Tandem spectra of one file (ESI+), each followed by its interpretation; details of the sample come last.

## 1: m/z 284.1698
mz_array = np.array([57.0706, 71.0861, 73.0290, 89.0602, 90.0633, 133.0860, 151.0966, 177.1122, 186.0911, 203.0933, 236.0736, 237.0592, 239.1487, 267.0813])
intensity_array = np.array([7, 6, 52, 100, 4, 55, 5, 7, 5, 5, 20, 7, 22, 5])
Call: Likely formula C11H22O7 ([M+NH4]+, ion C11H26NO7+). Likely class: Carboxylic acids and derivatives. Confidence 0.91. Retention time: 6.5 min.
Structure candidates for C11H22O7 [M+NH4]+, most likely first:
  O=COCCOCCOCCOCCOCCO (in silico), p=0.21
  other, p=0.79

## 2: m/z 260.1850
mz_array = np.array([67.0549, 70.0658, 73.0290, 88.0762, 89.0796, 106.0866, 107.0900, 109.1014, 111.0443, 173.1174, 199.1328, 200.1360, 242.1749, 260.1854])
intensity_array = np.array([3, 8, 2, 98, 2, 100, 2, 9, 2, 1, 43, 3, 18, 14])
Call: The ion is C13H26NO4+. Likely class: Fatty Acyls. Confidence 1.00. Retention time: 8.2 min.

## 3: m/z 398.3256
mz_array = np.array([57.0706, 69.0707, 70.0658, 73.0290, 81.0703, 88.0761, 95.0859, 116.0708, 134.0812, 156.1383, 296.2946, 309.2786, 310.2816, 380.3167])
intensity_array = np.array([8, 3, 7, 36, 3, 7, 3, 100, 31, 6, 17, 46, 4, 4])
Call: The ion is C23H44NO4+. Likely class: Fatty Acyls. Confidence 1.00. Retention time: 29.6 min.

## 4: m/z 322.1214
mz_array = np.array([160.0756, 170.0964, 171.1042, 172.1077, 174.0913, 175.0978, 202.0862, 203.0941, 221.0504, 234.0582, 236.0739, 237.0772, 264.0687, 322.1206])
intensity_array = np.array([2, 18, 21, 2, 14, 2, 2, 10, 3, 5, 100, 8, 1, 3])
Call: Best ion formula, uncertain: C15H20N3O3S+. Likely class: Naphthalenes. Confidence 0.69. Retention time: 18.3 min.

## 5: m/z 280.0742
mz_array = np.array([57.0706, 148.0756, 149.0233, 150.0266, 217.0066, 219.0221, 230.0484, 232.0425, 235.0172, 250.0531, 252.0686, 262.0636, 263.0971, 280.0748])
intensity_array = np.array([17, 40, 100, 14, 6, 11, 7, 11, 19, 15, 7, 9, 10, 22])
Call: Best ion formula, uncertain: C12H14N3O3S+. Confidence 0.52. Retention time: 8.5 min.

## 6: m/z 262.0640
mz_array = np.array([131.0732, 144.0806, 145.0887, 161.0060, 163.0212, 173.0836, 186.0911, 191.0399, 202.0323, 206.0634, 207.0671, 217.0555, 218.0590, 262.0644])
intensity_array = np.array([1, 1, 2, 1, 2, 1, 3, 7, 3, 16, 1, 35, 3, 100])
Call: Best formula C12H11N3O2S as [M+H]+; not identified further. Retention time: 9.7 min.

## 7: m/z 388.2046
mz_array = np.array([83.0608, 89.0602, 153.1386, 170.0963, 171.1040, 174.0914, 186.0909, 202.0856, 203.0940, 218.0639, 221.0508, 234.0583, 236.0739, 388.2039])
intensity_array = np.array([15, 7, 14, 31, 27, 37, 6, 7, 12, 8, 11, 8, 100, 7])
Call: Likely formula C21H29N3O2S ([M+H]+, ion C21H30N3O2S+). Likely class: Naphthalenes. Confidence 0.91. Retention time: 35.4 min.

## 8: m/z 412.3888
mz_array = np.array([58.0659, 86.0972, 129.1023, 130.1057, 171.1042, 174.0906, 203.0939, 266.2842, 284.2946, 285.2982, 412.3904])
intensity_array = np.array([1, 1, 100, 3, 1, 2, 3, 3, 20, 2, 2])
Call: The ion is C24H50N3O2+. Confidence 0.98. Retention time: 42.2 min.

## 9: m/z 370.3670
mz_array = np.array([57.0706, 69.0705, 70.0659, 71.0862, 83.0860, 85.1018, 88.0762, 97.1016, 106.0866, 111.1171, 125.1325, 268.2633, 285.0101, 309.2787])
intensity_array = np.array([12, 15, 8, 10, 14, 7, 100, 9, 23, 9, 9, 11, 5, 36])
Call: The ion is C23H48NO2+. Confidence 0.98. Retention time: 26.4 min.

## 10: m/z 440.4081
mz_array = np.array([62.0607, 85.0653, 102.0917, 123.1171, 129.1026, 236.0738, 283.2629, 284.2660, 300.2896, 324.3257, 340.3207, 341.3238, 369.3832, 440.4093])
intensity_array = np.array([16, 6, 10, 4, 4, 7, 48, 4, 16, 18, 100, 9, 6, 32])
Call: Likely formula C27H53NO3 ([M+H]+, ion C27H54NO3+). Likely class: Fatty Acyls. Confidence 0.96. Retention time: 33.6 min.
Structure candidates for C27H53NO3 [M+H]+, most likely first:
  CCCCCCCCCCCCCCCC(=O)OCCN1C(C)(C)CC(O)CC1(C)C (in silico), p=0.20
  other, p=0.80

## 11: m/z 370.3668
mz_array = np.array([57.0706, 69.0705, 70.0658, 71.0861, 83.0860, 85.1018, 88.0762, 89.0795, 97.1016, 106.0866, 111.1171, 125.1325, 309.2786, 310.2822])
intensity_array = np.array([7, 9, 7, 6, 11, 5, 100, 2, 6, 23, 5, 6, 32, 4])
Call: The ion is C23H48NO2+. Confidence 0.98. Retention time: 27.3 min.

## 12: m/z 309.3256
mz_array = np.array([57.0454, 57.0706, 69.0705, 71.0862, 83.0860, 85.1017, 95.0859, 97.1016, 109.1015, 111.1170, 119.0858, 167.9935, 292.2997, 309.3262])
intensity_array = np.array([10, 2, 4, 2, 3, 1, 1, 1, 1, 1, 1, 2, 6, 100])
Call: Likely formula C20H40N2 ([M+H]+, ion C20H41N2+). Confidence 0.70. Retention time: 36.7 min.

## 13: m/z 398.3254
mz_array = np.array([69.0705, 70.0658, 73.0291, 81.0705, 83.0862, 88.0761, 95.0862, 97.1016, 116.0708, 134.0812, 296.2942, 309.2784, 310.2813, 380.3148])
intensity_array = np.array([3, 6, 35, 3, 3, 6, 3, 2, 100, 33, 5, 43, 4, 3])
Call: The ion is C23H44NO4+. Likely class: Fatty Acyls. Confidence 1.00. Retention time: 29.0 min.

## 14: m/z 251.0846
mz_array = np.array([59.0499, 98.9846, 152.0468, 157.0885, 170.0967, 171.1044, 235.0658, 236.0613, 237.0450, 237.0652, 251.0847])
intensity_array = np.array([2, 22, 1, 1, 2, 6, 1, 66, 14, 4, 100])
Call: The ion is C12H15N2O2S+. Likely class: Naphthalenes. Possibly formed in the source. Confidence 1.00. Retention time: 21.6 min.

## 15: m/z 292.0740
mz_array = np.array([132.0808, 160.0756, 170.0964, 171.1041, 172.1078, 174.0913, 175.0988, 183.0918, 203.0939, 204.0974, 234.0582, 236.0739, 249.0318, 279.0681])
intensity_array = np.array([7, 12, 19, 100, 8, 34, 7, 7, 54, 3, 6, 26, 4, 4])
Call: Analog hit: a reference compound | Cc1noc(NS(=O)(=O)c2cccc3c(N(C)C)cccc23)c1C | [M+H]+ | delta -54.0470 | -C4H6. Likely C13H13N3O3S, observed as [M+H]+. The formula is firmer than the structure. Retention time: 10.9 min.

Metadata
Source given for the study: environmental samples
Study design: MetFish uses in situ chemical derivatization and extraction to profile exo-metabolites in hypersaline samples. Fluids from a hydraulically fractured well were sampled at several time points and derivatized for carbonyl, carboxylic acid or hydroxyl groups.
Method: carbonyl derivatization
Title: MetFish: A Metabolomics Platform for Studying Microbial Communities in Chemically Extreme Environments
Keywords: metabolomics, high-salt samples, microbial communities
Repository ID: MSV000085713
